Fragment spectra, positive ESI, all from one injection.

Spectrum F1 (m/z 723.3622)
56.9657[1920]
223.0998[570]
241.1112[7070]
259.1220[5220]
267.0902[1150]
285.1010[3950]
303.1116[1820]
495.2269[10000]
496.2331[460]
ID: Unknown. CE 27.5.

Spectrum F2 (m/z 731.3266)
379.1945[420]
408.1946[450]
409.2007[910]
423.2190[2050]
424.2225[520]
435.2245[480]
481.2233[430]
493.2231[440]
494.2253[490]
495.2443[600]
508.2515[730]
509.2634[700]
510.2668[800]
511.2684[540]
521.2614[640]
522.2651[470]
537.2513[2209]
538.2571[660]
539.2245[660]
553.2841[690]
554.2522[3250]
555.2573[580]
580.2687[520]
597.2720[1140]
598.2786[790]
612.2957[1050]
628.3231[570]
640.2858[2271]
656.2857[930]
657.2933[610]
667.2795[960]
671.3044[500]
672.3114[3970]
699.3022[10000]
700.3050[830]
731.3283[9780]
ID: No annotation. CE 27.5.

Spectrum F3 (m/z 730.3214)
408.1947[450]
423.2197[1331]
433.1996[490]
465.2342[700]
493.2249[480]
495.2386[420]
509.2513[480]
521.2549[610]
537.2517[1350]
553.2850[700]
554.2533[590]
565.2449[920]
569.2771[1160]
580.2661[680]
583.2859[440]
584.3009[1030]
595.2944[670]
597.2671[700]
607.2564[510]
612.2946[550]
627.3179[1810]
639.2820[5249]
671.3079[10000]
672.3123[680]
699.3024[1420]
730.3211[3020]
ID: Unknown. CE 27.5.

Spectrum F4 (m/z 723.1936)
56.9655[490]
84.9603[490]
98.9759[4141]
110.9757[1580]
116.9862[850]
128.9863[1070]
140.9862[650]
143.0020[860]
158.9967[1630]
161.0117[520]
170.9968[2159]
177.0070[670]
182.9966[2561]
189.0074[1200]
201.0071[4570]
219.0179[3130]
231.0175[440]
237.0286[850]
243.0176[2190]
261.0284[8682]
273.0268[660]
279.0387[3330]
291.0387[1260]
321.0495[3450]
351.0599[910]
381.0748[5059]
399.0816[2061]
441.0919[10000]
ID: Unknown. CE 27.5.

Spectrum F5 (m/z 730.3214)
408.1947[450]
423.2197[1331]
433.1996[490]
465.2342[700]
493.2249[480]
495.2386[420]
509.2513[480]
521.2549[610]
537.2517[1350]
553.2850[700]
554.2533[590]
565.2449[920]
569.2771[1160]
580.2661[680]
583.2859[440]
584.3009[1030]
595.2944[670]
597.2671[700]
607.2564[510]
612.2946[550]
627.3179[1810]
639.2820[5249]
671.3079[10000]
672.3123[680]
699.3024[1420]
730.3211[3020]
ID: No annotation. CE 27.5.

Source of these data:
Species named by the depositors: Ficus carica
Instrument: Q Exactive
Title: Reference metabolome of Ficus carica, several tissues, redundant spectra removed
